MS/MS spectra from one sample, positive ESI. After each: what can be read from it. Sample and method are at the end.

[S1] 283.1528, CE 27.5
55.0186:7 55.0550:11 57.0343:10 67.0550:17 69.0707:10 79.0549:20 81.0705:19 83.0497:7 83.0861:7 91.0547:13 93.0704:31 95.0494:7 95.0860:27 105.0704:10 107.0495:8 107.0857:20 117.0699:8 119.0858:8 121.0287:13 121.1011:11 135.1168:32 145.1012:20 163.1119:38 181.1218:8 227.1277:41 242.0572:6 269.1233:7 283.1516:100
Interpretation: Unknown.

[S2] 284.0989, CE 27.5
56.9656:4 69.0343:3 70.0659:7[C4H8N+] 84.0813:3 85.0286:4 97.0290:3 98.9758:3 110.0353:2 116.9864:3 134.9964:2 136.0617:3 152.0567:100[C5H6N5O+] 153.0408:10[C5H5N4O2+]
Interpretation: Likely formula C10H13N5O5 ([M+H]+, ion C10H14N5O5+). Class: Purine nucleosides.
Ranked candidates for C10H13N5O5 [M+H]+: Guanosine, Nc1nc2c(ncn2C2OC(CO)C(O)C2O)c(=O)[nH]1 (0.41) | none of these (0.59)

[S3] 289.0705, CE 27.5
67.0186:9 68.9978:8[C3HO2+] 69.0342:4 79.0549:4[C6H7+] 81.0341:7 91.0546:4[C7H7+ benzyl/tropylium] 95.0494:5 107.0495:68[C7H7O+] 111.0443:3[C6H7O2+] 121.0286:13[C7H5O2+] 123.0443:3[C7H7O2+] 127.0391:18[C6H7O3+] 135.0441:9[C8H7O2+] 139.0388:4[C7H7O3+] 141.0698:4[C11H9+] 149.0233:66[C8H5O3+] 153.0182:100[C7H5O4+] 163.0388:4[C9H7O3+] 167.0341:11[C8H7O4+] 169.0646:6[C12H9O+] 171.0288:27 191.0814:3 195.0287:7[C9H7O5+ loss of C6H6O] 197.0595:6[C13H9O2+ loss of C2H4O4] 215.0701:59[C13H11O3+ loss of C2H2O3] 243.0651:47[C14H11O4+ loss of CH2O2] 271.0606:10[C15H11O5+ loss of H2O] 289.0708:5[precursor]
Interpretation: [M+H]+, C15H12O6, O=C1c2c(O)cc(O)cc2OC(c2ccc(O)cc2)C1O, Dihydrokaempferol [level 2]. (Phenylpropanoids and polyketides > Flavonoids).

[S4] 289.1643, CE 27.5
69.0706:21[C5H9+] 81.0706:50[C6H9+] 91.0548:28[C7H7+] 93.0705:79[C7H9+] 95.0497:27[C6H7O+] 95.0861:32[C7H11+] 97.0654:33[C6H9O+] 105.0706:44[C8H9+] 107.0862:26[C8H11+] 109.0652:40[C7H9O+] 119.0862:30[C9H11+] 121.0650:99[C8H9O+] 133.1014:28[C10H13+] 135.0441:23[C8H7O2+] 139.0755:30[C8H11O2+] 147.1170:72[C11H15+] 153.0182:100[C7H5O4+] 157.1014:20[C12H13+] 163.0390:55 171.1173:23[C13H15+] 175.1125:30[C12H15O+] 189.1273:26[C13H17O+] 193.1222:34[C12H17O2+ loss of C2H8O4] 199.1118:37[C14H15O+ loss of H10O5] 211.1329:31[C12H19O3+ loss of C2H6O3] 217.1228:97[C14H17O2+ loss of H8O4] 235.1330:59[C14H19O3+ loss of 3 H2O] 253.1430:39[C14H21O4+ loss of 2 H2O]
Interpretation: Likely formula C14H24O6 ([M+H]+, ion C14H25O6+).
Ranked candidates for C14H24O6 [M+H]+: 3,10-dihydroxy-4,9-dimethyldodec-6-enedioic acid, CC(CC=CCC(C)C(O)CC(=O)O)C(O)CC(=O)O (0.30) | none of these (0.70)

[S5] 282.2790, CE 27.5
55.0551:2[C4H7+] 57.0707:7[C4H9+] 67.0547:1[C5H7+] 69.0707:1[C5H9+] 71.0863:3[C5H11+] 79.0546:1[C6H7+] 81.0704:1[C6H9+] 83.0860:1[C6H11+] 85.1016:1[C6H13+] 95.0858:1[C7H11+] 97.1016:1[C7H13+] 98.0603:1[C5H8NO+] 105.0702:1[C8H9+] 163.0757:1 172.9523:2 190.9621:1 191.0849:1 228.9780:1 246.9888:1 251.1048:1 282.2789:100[precursor]
Interpretation: Ion formula C18H36NO+; adduct and structure open.

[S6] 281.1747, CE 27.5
53.0394:9[C4H5+] 55.0551:31[C4H7+] 57.0343:29[C3H5O+] 67.0551:76[C5H7+] 69.0706:17[C5H9+] 79.0549:100[C6H7+] 81.0342:16[C5H5O+] 81.0705:65[C6H9+] 83.0499:32[C5H7O+] 91.0548:73[C7H7+] 93.0704:70[C7H9+] 95.0496:36[C6H7O+] 95.0861:41[C7H11+] 105.0703:50[C8H9+] 107.0496:9[C7H7O+] 107.0859:24[C8H11+] 117.0703:13[C9H9+] 119.0858:30[C9H11+] 123.0807:8[C8H11O+] 129.0703:19[C10H9+] 133.1012:11[C10H13+] 143.0856:10[C11H11+] 145.1014:8[C11H13+] 147.1169:35[C11H15+] 161.1326:19[C12H17+] 171.1169:25[C13H15+] 207.1381:8[C13H19O2+ loss of C3H6O2] 281.1752:25[precursor]
Interpretation: Ion formula C16H25O4+; adduct and structure open.

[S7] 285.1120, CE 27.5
65.0395:4 91.0548:44[C7H7+] 119.0493:36[C8H7O+] 123.0442:4[C7H7O2+] 149.0597:100[C9H9O2+] 163.0754:3 285.1116:3[precursor]
Interpretation: Likely formula C17H16O4 ([M+H]+, ion C17H17O4+).

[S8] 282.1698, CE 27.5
55.0551:19[C4H7+] 56.0503:16[C3H6N+] 60.0452:16[C2H6NO+] 67.0550:51[C5H7+] 79.0549:35[C6H7+] 80.0501:41[C5H6N+] 81.0341:42[C5H5O+] 81.0706:39[C6H9+] 84.0451:20[C4H6NO+] 91.0547:31[C7H7+] 93.0578:17[C6H7N+•] 93.0703:29[C7H9+] 94.0656:22[C6H8N+] 95.0496:21[C6H7O+] 95.0861:25[C7H11+] 105.0702:16[C8H9+] 106.0656:34[C7H8N+] 110.0604:19[C6H8NO+] 117.0700:16[C9H9+] 131.0854:14[C10H11+] 159.1169:18[C12H15+] 176.1432:27[C12H18N+] 204.1383:100[C13H18NO+ loss of C2H6O3] 205.1224:17[C13H17O2+ loss of C2H7NO2] 222.1487:82[C13H20NO2+ loss of C2H4O2] 223.1327:25[C13H19O3+ loss of C2H5NO] 240.1596:39[C13H22NO3+ loss of C2H2O] 282.1699:92[precursor]
Interpretation: Ion formula C15H24NO4+; adduct and structure open.

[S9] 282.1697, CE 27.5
55.0552:15[C4H7+] 60.0453:12[C2H6NO+] 67.0550:44[C5H7+] 79.0549:30[C6H7+] 80.0501:26[C5H6N+] 81.0341:34[C5H5O+] 81.0705:28[C6H9+] 82.0658:13[C5H8N+] 84.0450:13[C4H6NO+] 91.0547:28[C7H7+] 93.0703:23[C7H9+] 94.0656:41[C6H8N+] 95.0496:20[C6H7O+] 95.0861:19[C7H11+] 105.0703:16[C8H9+] 106.0656:19[C7H8N+] 110.0601:18[C6H8NO+] 117.0699:12[C9H9+] 131.0853:13[C10H11+] 176.1432:12[C12H18N+] 204.1383:74[C13H18NO+ loss of C2H6O3] 206.1537:14[C13H20NO+ loss of C2H4O3] 222.1486:61[C13H20NO2+ loss of C2H4O2] 223.1326:28[C13H19O3+ loss of C2H5NO] 234.1487:15[C14H20NO2+ loss of CH4O2] 240.1595:20[C13H22NO3+ loss of C2H2O] 264.1597:20[C15H22NO3+ loss of H2O] 282.1696:100[precursor]
Interpretation: Ion formula C15H24NO4+; adduct and structure open.

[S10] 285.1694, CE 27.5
55.0551:19[C4H7+] 57.0343:16[C3H5O+] 67.0550:38[C5H7+] 69.0707:20[C5H9+] 71.0498:8[C4H7O+] 79.0549:18[C6H7+] 81.0705:100[C6H9+] 83.0497:9[C5H7O+] 83.0862:10[C6H11+] 85.0653:5[C5H9O+] 91.0547:27[C7H7+] 93.0705:14[C7H9+] 95.0497:4[C6H7O+] 95.0860:25[C7H11+] 97.0655:7[C6H9O+] 99.0810:4[C6H11O+] 105.0702:36[C8H9+] 107.0858:10[C8H11+] 109.0652:6[C7H9O+] 119.0855:32[C9H11+] 121.1014:16[C9H13+] 123.0809:5[C8H11O+] 123.1170:32[C9H15+] 129.0701:4[C10H9+] 147.1168:71[C11H15+] 157.1013:5[C12H13+] 165.1275:38[C11H17O+] 285.1696:18[precursor]
Interpretation: Ion formula C15H25O5+; adduct and structure open.

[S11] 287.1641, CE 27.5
57.0344:37[C3H5O+] 67.0550:31[C5H7+] 79.0549:37[C6H7+] 81.0705:31[C6H9+] 91.0547:45[C7H7+] 93.0706:16[C7H9+] 95.0497:38[C6H7O+] 105.0703:27[C8H9+] 107.0496:28[C7H7O+] 109.0652:46[C7H9O+] 117.0701:19[C9H9+] 119.0859:18[C9H11+] 121.0285:23[C7H5O2+] 129.0700:20[C10H9+] 131.0857:19[C10H11+] 135.0806:20[C9H11O+] 137.0233:15[C7H5O3+] 147.0803:18[C10H11O+] 153.0184:43 157.0648:18[C11H9O+] 161.0598:16[C10H9O2+] 175.0755:48[C11H11O2+] 185.0962:15[C13H13O+] 215.0704:90[C13H11O3+ loss of C5H12] 231.1378:18[C15H19O2+ loss of C3H4O] 269.1177:28 269.1539:26[C18H21O2+ loss of H2O] 287.1643:100[precursor]
Interpretation: Ion formula C18H23O3+; adduct and structure open.

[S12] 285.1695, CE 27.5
55.0551:17[C4H7+] 57.0344:22[C3H5O+] 67.0550:40[C5H7+] 69.0707:20[C5H9+] 71.0499:8[C4H7O+] 79.0549:23[C6H7+] 81.0706:100[C6H9+] 83.0498:7[C5H7O+] 83.0861:10[C6H11+] 85.0654:10[C5H9O+] 91.0547:37[C7H7+] 93.0704:16[C7H9+] 95.0497:7[C6H7O+] 95.0859:21[C7H11+] 97.0653:7[C6H9O+] 105.0704:38[C8H9+] 107.0860:15[C8H11+] 119.0859:28[C9H11+] 121.1016:23[C9H13+] 123.0808:6[C8H11O+] 123.1171:26[C9H15+] 147.1169:78[C11H15+] 149.0598:8[C9H9O2+] 155.0193:7 157.1012:8[C12H13+] 165.1277:33[C11H17O+] 171.0137:23 285.1682:26[precursor]
Interpretation: Ion formula C15H25O5+; adduct and structure open.

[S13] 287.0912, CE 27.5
68.9978:13[C3HO2+] 69.0343:5[C4H5O+] 81.0341:5[C5H5O+] 94.0658:8 107.0496:7[C7H7O+] 121.0287:23[C7H5O2+] 122.0602:15 127.0392:12[C6H7O3+] 131.0493:6[C9H7O+] 137.0234:31[C7H5O3+] 140.0705:15 147.0440:13[C9H7O2+] 148.0758:17 153.0182:23[C7H5O4+] 157.0650:5[C11H9O+] 160.0518:11[C10H8O2+•] 165.0182:8[C8H5O4+] 167.0858:5[C13H11+] 195.0801:8[C14H11O+ loss of C2H4O4] 199.0760:5[C13H11O2+ loss of C3H4O3] 213.0549:12[C13H9O3+ loss of C3H6O2] 213.0896:5 223.0749:7[C15H11O2+ loss of CH2O2 + H2O] 241.0858:33[C15H13O3+ loss of CH2O2] 251.0711:6[C16H11O3+ loss of 2 H2O] 258.0531:5[C14H10O5+•] 269.0807:46[C16H13O4+ loss of H2O] 287.0911:100[precursor]
Interpretation: Likely formula C16H14O5 ([M+H]+, ion C16H15O5+).

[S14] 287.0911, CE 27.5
68.9979:11[C3HO2+] 69.0343:5[C4H5O+] 81.0341:6[C5H5O+] 107.0494:6[C7H7O+] 121.0287:20[C7H5O2+] 127.0392:12[C6H7O3+] 131.0494:7[C9H7O+] 137.0234:36[C7H5O3+] 140.0705:6 147.0441:15[C9H7O2+] 148.0760:5 152.0623:5 153.0183:22[C7H5O4+] 157.0648:6[C11H9O+] 160.0519:16[C10H8O2+•] 165.0182:7[C8H5O4+] 167.0855:6[C13H11+] 173.0598:5[C11H9O2+] 195.0806:9[C14H11O+ loss of C2H4O4] 199.0752:6[C13H11O2+ loss of C3H4O3] 213.0548:9[C13H9O3+ loss of C3H6O2] 213.0907:6[C14H13O2+ loss of C2H2O3] 223.0752:9[C15H11O2+ loss of CH2O2 + H2O] 241.0858:36[C15H13O3+ loss of CH2O2] 251.0704:5[C16H11O3+ loss of 2 H2O] 258.0515:5 269.0806:50[C16H13O4+ loss of H2O] 287.0913:100[precursor]
Interpretation: Likely formula C16H14O5 ([M+H]+, ion C16H15O5+).

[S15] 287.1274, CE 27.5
55.0552:4 67.0551:7[C5H7+] 68.9979:4 69.0707:4[C5H9+] 79.0549:8[C6H7+] 81.0705:10[C6H9+] 91.0548:6[C7H7+] 93.0704:8[C7H9+] 95.0860:8[C7H11+] 103.0546:4[C8H7+] 105.0702:34[C8H9+] 107.0496:5[C7H7O+] 107.0857:6[C8H11+] 109.1017:5[C8H13+] 119.0857:5[C9H11+] 121.0287:10[C7H5O2+] 121.0650:4[C8H9O+] 121.1013:5[C9H13+] 123.1171:3 133.0648:100[C9H9O+] 135.1169:4 149.0597:29[C9H9O2+] 153.0182:15[C7H5O4+] 165.0185:4[C8H5O4+] 165.0913:4[C10H13O2+] 167.0703:17[C9H11O3+] 213.0542:5[C13H9O3+ loss of C4H10O] 269.1155:3
Interpretation: Ion formula C17H19O4+; adduct and structure open.

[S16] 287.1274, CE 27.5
55.0552:4 67.0551:7[C5H7+] 68.9979:4 69.0707:4[C5H9+] 79.0549:8[C6H7+] 81.0705:10[C6H9+] 91.0548:6[C7H7+] 93.0704:8[C7H9+] 95.0860:8[C7H11+] 103.0546:4[C8H7+] 105.0702:34[C8H9+] 107.0496:5[C7H7O+] 107.0857:6[C8H11+] 109.1017:5[C8H13+] 119.0857:5[C9H11+] 121.0287:10[C7H5O2+] 121.0650:4[C8H9O+] 121.1013:5[C9H13+] 123.1171:3 133.0648:100[C9H9O+] 135.1169:4 149.0597:29[C9H9O2+] 153.0182:15[C7H5O4+] 165.0185:4[C8H5O4+] 165.0913:4[C10H13O2+] 167.0703:17[C9H11O3+] 213.0542:5[C13H9O3+ loss of C4H10O] 269.1155:3
Interpretation: Ion formula C17H19O4+; adduct and structure open.

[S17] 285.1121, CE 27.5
65.0394:3 81.0704:2 91.0548:49[C7H7+] 105.0703:2 119.0494:35[C8H7O+] 123.0443:3 149.0598:100[C9H9O2+] 163.0754:2 189.0058:3 285.1115:2[precursor]
Interpretation: Likely formula C17H16O4 ([M+H]+, ion C17H17O4+).

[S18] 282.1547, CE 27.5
56.9656:9 61.0292:8[C2H5O2+] 67.0548:5[C5H7+] 69.0341:22[C4H5O+] 70.0657:8 72.0814:9 73.0290:9[C3H5O2+] 81.0344:7[C5H5O+] 84.0811:8 85.0290:100[C4H5O2+] 85.0653:16[C5H9O+] 91.0393:9[C3H7O3+] 97.0288:22[C5H5O2+] 107.0496:17[C7H7O+] 109.0284:7[C6H5O2+] 120.0798:8 121.0293:7[C7H5O2+] 127.0390:20[C6H7O3+] 134.0964:6 136.0619:72 137.0450:6[C4H9O5+] 145.0500:35[C6H9O4+] 152.0565:8[C4H10NO5+] 163.0603:8[C6H11O5+] 193.0317:8 195.1127:9 267.9992:7 268.9767:10
Interpretation: Likely formula C11H20O7 ([M+NH4]+, ion C11H24NO7+).

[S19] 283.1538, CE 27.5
55.0186:9[C3H3O+] 55.0550:19[C4H7+] 57.0344:16[C3H5O+] 67.0550:28[C5H7+] 69.0705:10[C5H9+] 71.0498:7[C4H7O+] 79.0548:41[C6H7+] 81.0705:36[C6H9+] 83.0861:11[C6H11+] 91.0546:13[C7H7+] 93.0704:52[C7H9+] 95.0498:16[C6H7O+] 95.0860:56[C7H11+] 97.0652:6[C6H9O+] 105.0703:17[C8H9+] 107.0495:14[C7H7O+] 107.0860:40[C8H11+] 109.1016:8[C8H13+] 117.0698:21[C9H9+] 119.0855:13[C9H11+] 121.0648:10[C8H9O+] 121.1013:19[C9H13+] 135.1168:62[C10H15+] 145.1010:32[C11H13+] 163.1117:87[C11H15O+] 181.1228:18[C11H17O2+] 227.1276:100[C12H19O4+ loss of C3H4O] 283.1541:18[precursor]
Interpretation: Likely formula C15H22O5 ([M+H]+, ion C15H23O5+).

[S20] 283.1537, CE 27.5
55.0187:13[C3H3O+] 55.0551:24[C4H7+] 57.0343:21[C3H5O+] 67.0550:34[C5H7+] 69.0708:17[C5H9+] 79.0549:48[C6H7+] 81.0705:40[C6H9+] 83.0498:15[C5H7O+] 83.0860:14[C6H11+] 91.0547:21[C7H7+] 93.0704:65[C7H9+] 95.0496:21[C6H7O+] 95.0860:60[C7H11+] 105.0701:17[C8H9+] 107.0494:18[C7H7O+] 107.0858:45[C8H11+] 109.1016:9[C8H13+] 117.0702:19[C9H9+] 119.0860:18[C9H11+] 121.0286:35[C7H5O2+] 121.0649:10[C8H9O+] 121.1014:24[C9H13+] 135.1168:73[C10H15+] 145.1011:40[C11H13+] 163.1117:95[C11H15O+] 181.1222:26[C11H17O2+] 227.1276:100[C12H19O4+ loss of C3H4O] 283.1538:23[precursor]
Interpretation: Likely formula C15H22O5 ([M+H]+, ion C15H23O5+).

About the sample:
Organism listed for the study: Morus alba
MS platform: Q Exactive
Data set: Reference metabolome of Morus alba, several tissues, redundant spectra removed
